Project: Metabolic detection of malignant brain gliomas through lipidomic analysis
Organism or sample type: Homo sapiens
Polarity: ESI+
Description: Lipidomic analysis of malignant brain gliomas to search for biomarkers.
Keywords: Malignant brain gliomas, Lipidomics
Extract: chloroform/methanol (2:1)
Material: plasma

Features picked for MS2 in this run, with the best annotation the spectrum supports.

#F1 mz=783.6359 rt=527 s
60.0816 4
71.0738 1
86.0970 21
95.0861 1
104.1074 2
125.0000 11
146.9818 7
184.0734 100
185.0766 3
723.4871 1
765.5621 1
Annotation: Likely formula C45H87N2O6P ([M+H]+, ion C45H88N2O6P+). (p = 0.97).
Peaks:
  86.0970 C5H12N+
  125.0000 C2H6O4P+

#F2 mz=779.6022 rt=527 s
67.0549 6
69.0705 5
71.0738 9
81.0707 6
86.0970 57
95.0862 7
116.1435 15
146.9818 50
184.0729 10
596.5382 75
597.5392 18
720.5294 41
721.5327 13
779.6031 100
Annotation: Likely formula C43H85N2O6P ([M+Na]+, ion C43H85N2NaO6P+). (p = 0.90).
Peaks:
  67.0549 C5H7+
  69.0705 C5H9+
  81.0707 C6H9+
  86.0970 C5H12N+
  95.0862 C7H11+
  116.1435 C7H18N+
  146.9818 C2H5NaO4P+
  720.5294 C40H76NNaO6P+ (loss of C3H9N)
  779.6031 C43H85N2NaO6P+ precursor

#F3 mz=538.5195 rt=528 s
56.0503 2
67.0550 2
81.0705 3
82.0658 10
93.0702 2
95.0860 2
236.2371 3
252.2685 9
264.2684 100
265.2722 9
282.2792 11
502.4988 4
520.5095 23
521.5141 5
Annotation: Lipid: Cer 18:1;O2/16:0 (C34H67NO3, [M+H]+). Double-bond positions are not determined.
Peaks:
  82.0658 C5H8N+
  252.2685 C17H34N+
  264.2684 C18H34N+
  282.2792 C18H36NO+
  520.5095 C34H66NO2+ (loss of H2O)

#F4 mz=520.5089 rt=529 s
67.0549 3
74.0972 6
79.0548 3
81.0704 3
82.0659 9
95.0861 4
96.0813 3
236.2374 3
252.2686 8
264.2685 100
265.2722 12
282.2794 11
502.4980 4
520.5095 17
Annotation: Composition C34H66NO2+; not identified further. (p = 1.00).
Peaks:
  74.0972 C4H12N+
  82.0659 C5H8N+
  252.2686 C17H34N+
  264.2685 C18H34N+
  282.2794 C18H36NO+
  502.4980 C34H64NO+ (loss of H2O)
  520.5095 C34H66NO2+ precursor

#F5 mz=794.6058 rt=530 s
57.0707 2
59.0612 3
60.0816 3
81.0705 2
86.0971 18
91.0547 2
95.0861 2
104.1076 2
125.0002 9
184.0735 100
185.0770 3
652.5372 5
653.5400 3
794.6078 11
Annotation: Level 3: PC O-38:5 | C46H84NO7P | [M+H]+. Only the total of carbons and double bonds is known.
Peaks:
  86.0971 C5H12N+
  125.0002 C2H6O4P+
  794.6078 C46H85NO7P+ precursor

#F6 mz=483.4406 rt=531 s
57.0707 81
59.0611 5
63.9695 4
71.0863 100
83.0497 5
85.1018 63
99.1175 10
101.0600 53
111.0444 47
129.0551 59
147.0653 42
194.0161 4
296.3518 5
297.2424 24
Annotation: Likely formula C30H58O4 ([M+H]+, ion C30H59O4+). (p = 0.98).
Candidates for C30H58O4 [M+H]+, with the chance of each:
  bis(10-methylundecyl) hexanedioate, CC(C)CCCCCCCCCOC(=O)CCCCC(=O)OCCCCCCCCCC(C)C (0.24)
  didodecyl hexanedioate, CCCCCCCCCCCCOC(=O)CCCCC(=O)OCCCCCCCCCCCC (0.09)
  bis(2-ethyldecyl) hexanedioate, CCCCCCCCC(CC)COC(=O)CCCCC(=O)OCC(CC)CCCCCCCC (0.05)
  bis(2-butyloctyl) hexanedioate, CCCCCCC(CCCC)COC(=O)CCCCC(=O)OCC(CCCC)CCCCCC (0.04)
  not listed (0.58)
Peaks:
  57.0707 C4H9+
  71.0863 C5H11+
  83.0497 C5H7O+
  85.1018 C6H13+
  99.1175 C7H15+
  101.0600 C5H9O2+
  111.0444 C6H7O2+
  129.0551 C6H9O3+
  147.0653 C6H11O4+
  297.2424 C18H33O3+

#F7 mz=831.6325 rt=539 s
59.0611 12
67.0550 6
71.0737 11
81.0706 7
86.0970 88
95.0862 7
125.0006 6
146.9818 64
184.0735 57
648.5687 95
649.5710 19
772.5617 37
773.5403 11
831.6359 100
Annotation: Likely formula C47H89N2O6P ([M+Na]+, ion C47H89N2NaO6P+). (p = 0.98).
Peaks:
  59.0611 C2H7N2+
  67.0550 C5H7+
  81.0706 C6H9+
  86.0970 C5H12N+
  95.0862 C7H11+
  146.9818 C2H5NaO4P+
  772.5617 C44H80NNaO6P+ (loss of C3H9N)
  831.6359 C47H89N2NaO6P+ precursor

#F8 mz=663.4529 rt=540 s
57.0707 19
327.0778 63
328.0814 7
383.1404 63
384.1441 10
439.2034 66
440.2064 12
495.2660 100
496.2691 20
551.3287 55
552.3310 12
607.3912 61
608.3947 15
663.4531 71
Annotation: Level 2: Tris(2,4-di-tert-butylphenyl)phosphate | C42H63O4P | [M+H]+ | CC(C)(C)c1ccc(OP(=O)(Oc2ccc(C(C)(C)C)cc2C(C)(C)C)Oc2ccc(C(C)(C)C)cc2C(C)(C)C)c(C(C)(C)C)c1 Regioisomers cannot be ruled out by MS2.
Peaks:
  327.0778 C18H16O4P+
  383.1404 C22H24O4P+
  439.2034 C26H32O4P+
  495.2660 C30H40O4P+
  551.3287 C34H48O4P+
  607.3912 C38H56O4P+ (loss of C4H8)
  663.4531 C42H64O4P+ precursor

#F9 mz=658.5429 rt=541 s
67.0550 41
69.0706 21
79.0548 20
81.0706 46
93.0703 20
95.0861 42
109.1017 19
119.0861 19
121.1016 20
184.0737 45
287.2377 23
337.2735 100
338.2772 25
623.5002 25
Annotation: DG 18:2_20:4, C41H68O5, [M+NH4]+; diacylglycerol by its class-specific fragments. Double-bond positions are not determined.
Peaks:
  67.0550 C5H7+
  69.0706 C5H9+
  79.0548 C6H7+
  81.0706 C6H9+
  93.0703 C7H9+
  95.0861 C7H11+
  109.1017 C8H13+
  119.0861 C9H11+
  121.1016 C9H13+
  287.2377 C20H31O+
  337.2735 C21H37O3+

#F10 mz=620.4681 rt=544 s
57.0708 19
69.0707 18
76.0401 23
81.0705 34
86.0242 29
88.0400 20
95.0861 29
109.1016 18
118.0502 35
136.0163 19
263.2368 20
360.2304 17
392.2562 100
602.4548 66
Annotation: C33H67NO7P+ fits the precursor and fragments; [M+H]+ of C33H66NO7P. Structure not assigned.
Peaks:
  57.0708 C4H9+
  69.0707 C5H9+
  76.0401 C2H6NO2+
  81.0705 C6H9+
  86.0242 C3H4NO2+
  88.0400 C3H6NO2+
  95.0861 C7H11+
  109.1016 C8H13+
  118.0502 C4H8NO3+
  136.0163 C3H7NO3P+
  263.2368 C18H31O+
  360.2304 C18H35NO4P+
  392.2562 C19H39NO5P+
  602.4548 C33H65NO6P+ (loss of H2O)

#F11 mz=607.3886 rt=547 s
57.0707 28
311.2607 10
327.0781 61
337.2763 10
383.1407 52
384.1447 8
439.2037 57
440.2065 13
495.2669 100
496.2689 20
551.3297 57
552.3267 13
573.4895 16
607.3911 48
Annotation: Likely formula C38H55O4P ([M+H]+, ion C38H56O4P+). Likely class: Organic phosphoric acids and derivatives. (p = 0.94).
Candidates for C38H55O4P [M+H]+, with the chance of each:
  CC(C)(C)c1ccc(OP(=O)(Oc2ccc(C(C)(C)C)cc2C(C)(C)C)Oc2ccc(C(C)(C)C)cc2C(C)(C)C)cc1 (in silico) (0.15)
  (2-tert-butylphenyl) bis(2,4-ditert-butylphenyl) phosphate, CC(C)(C)c1ccc(OP(=O)(Oc2ccccc2C(C)(C)C)Oc2ccc(C(C)(C)C)cc2C(C)(C)C)c(C(C)(C)C)c1 (0.14)
  not listed (0.71)
Peaks:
  57.0707 C4H9+
  327.0781 C18H16O4P+
  383.1407 C22H24O4P+
  439.2037 C26H32O4P+
  495.2669 C30H40O4P+
  551.3297 C34H48O4P+ (loss of C4H8)
  607.3911 C38H56O4P+ precursor

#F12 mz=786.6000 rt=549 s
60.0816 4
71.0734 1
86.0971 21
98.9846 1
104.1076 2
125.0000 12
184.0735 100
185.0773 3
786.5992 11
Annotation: Fragments are those of a phosphatidylcholine. Mass fits PC 36:2, C44H84NO8P, as [M+H]+.
Peaks:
  86.0971 C5H12N+
  125.0000 C2H6O4P+
  786.5992 C44H85NO8P+ precursor

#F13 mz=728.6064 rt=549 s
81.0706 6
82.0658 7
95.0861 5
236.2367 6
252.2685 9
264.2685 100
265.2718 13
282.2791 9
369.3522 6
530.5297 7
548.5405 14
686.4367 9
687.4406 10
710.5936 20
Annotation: Head-group and chain ions give hexosylceramide: HexCer 18:1;O2/18:0, C42H81NO8, [M+H]+. Double-bond positions are not determined.
Peaks:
  81.0706 C6H9+
  82.0658 C5H8N+
  95.0861 C7H11+
  236.2367 C16H30N+
  252.2685 C17H34N+
  264.2685 C18H34N+
  282.2791 C18H36NO+
  369.3522 C27H45+
  530.5297 C36H68NO+
  548.5405 C36H70NO2+
  710.5936 C42H80NO7+ (loss of H2O)

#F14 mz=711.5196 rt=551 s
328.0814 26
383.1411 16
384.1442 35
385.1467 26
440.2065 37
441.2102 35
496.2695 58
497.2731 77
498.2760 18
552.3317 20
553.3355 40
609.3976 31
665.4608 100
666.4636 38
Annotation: Unassigned.

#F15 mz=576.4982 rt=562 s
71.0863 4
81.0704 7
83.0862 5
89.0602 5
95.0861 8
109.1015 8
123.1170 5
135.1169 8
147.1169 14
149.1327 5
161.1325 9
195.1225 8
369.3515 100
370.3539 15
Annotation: Likely formula C36H62O4 ([M+NH4]+, ion C36H66NO4+). Likely class: Steroids and steroid derivatives. (p = 0.96).
Candidates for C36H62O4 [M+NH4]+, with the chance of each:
  CC(C)CCCC(C)C1CCC2C3CC=C4CC(OC(=O)OCCCCCCCCO)CCC4(C)C3CCC12C (0.06)
  CC(C)CCCC(C)C1CCC2C3CC=C4CC(OCCCC(=O)OC(C)(C)CCO)CCC4(C)C3CCC12C (0.03)
  CCCCOCCOCCC(=O)OC1CCC2(C)C(=CCC3C2CCC2(C)C(C(C)CCCC(C)C)CCC32)C1 (in silico) (0.03)
  not listed (0.88)
Peaks:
  71.0863 C5H11+
  81.0704 C6H9+
  83.0862 C6H11+
  95.0861 C7H11+
  109.1015 C8H13+
  123.1170 C9H15+
  135.1169 C10H15+
  147.1169 C11H15+
  149.1327 C11H17+
  161.1325 C12H17+
  369.3515 C27H45+

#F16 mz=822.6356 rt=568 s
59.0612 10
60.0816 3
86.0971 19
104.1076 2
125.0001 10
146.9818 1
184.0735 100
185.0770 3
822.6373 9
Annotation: Level 3: PC O-40:5 | C48H88NO7P | [M+H]+. Only the total of carbons and double bonds is known.
Peaks:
  86.0971 C5H12N+
  125.0001 C2H6O4P+
  822.6373 C48H89NO7P+ precursor

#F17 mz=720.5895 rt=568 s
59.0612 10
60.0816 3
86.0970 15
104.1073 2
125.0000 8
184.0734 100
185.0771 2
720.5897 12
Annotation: Lipid: PC O-32:0 (C40H82NO7P, [M+H]+). Only the total of carbons and double bonds is known.
Peaks:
  86.0970 C5H12N+
  125.0000 C2H6O4P+
  720.5897 C40H83NO7P+ precursor

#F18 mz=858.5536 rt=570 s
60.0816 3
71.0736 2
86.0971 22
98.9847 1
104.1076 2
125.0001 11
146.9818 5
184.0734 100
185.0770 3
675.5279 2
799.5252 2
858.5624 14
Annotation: Unknown.

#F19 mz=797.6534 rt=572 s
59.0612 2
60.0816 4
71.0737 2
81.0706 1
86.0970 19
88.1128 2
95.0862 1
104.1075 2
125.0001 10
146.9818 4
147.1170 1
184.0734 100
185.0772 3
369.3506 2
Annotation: [M+H]+ of SM 41:3;O2, C46H89N2O6P. (p = 0.98).
Peaks:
  86.0970 C5H12N+
  125.0001 C2H6O4P+

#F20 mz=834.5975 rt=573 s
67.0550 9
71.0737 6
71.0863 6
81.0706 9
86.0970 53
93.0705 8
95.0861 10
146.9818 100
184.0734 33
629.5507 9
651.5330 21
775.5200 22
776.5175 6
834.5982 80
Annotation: Composition C46H86NNaO8P+; not identified further. Likely class: Glycerophospholipids. (p = 0.90).
Peaks:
  67.0550 C5H7+
  71.0863 C5H11+
  81.0706 C6H9+
  86.0970 C5H12N+
  93.0705 C7H9+
  95.0861 C7H11+
  146.9818 C2H5NaO4P+
  776.5175 C42H76NNaO8P+ (loss of C4H10)
  834.5982 C46H86NNaO8P+ precursor
